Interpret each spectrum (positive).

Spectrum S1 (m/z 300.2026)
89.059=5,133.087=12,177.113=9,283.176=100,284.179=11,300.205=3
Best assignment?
[M+NH4]+ of C12H26O7: Hexaethylene glycol, OCCOCCOCCOCCOCCOCCO. Class: Organooxygen compounds. RT 126 s.
Peaks: 300.205 = precursor; 283.176 = C12H27O7+; 133.087 = C6H13O3+ (*CCOCCOCCO); 89.059 = C4H9O2+ (*CCOCCO)
Structure candidates for C12H26O7 [M+NH4]+, most likely first: Hexaethylene glycol, OCCOCCOCCOCCOCCOCCO: 96%; something else: 4%

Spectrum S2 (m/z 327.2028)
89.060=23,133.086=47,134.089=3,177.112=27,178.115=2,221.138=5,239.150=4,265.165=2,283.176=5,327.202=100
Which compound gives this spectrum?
[M+H]+ of C14H30O8: heptaethylene glycol, OCCOCCOCCOCCOCCOCCOCCO. Class: Organooxygen compounds. RT 137 s.
Peaks: 327.202 = precursor; 283.176 = C12H27O7+; 265.165 = C12H25O6+ (*CCOCCOCCOCCOCCOCCO); 239.150 = C10H23O6+ (*OCCOCCOCCOCCOCCO); 221.138 = C10H21O5+ (*CCOCCOCCOCCOCCO); 177.112 = C8H17O4+ (*CCOCCOCCOCCO); 133.086 = C6H13O3+ (*CCOCCOCCO); 89.060 = C4H9O2+ (*CCOCCO)
Structure candidates for C14H30O8 [M+H]+, most likely first: heptaethylene glycol, OCCOCCOCCOCCOCCOCCOCCO: 96%; something else: 4%

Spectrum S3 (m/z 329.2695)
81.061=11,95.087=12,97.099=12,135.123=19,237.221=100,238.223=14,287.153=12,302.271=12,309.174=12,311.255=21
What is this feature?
Composition C19H37O4+; not identified further. RT 404 s.
Peaks: 237.221 = C16H29O+; 97.099 = C7H13+; 95.087 = C7H11+
Structure candidates for C19H36O4 [M+H]+, most likely first: Ceratodictyol A, CCCCCCCCCCC(=O)C=CCCCOCC(O)CO: 5%; something else: 95%

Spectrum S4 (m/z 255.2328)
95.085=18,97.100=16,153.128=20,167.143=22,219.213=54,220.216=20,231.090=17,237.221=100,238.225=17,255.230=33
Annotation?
Composition C16H31O2+; not identified further. RT 427 s.
Peaks: 255.230 = precursor; 237.221 = C16H29O+; 219.213 = C16H27+; 167.143 = C11H19O+; 153.128 = C10H17O+; 97.100 = C7H13+; 95.085 = C7H11+

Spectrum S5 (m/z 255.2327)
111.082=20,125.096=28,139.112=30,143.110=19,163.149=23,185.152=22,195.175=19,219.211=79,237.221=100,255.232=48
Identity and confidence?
Composition C16H31O2+; not identified further. RT 429 s.
Peaks: 255.232 = precursor; 237.221 = C16H29O+; 219.211 = C16H27+; 195.175 = C13H23O+; 185.152 = C11H21O2+; 139.112 = C9H15O+; 125.096 = C8H13O+; 111.082 = C7H11O+

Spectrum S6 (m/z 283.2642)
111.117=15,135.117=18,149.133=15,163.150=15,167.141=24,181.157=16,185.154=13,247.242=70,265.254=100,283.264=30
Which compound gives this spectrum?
Composition C18H35O2+; not identified further. RT 463 s.
Peaks: 283.264 = precursor; 265.254 = C18H33O+; 247.242 = C18H31+; 185.154 = C11H21O2+; 181.157 = C12H21O+; 167.141 = C11H19O+; 149.133 = C11H17+; 135.117 = C10H15+; 111.117 = C8H15+

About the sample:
Sample origin: Homo sapiens
Acquired on: maXis
Preparation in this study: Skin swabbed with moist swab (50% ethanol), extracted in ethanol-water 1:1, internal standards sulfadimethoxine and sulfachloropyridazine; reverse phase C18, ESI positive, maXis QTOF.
Material: facial skin swab
Method: C18 reverse phase, ESI positive, maXis
Clinical group: healthy
Extract: ethanol-water 1:1
Project: Shiseido skin samples
Repository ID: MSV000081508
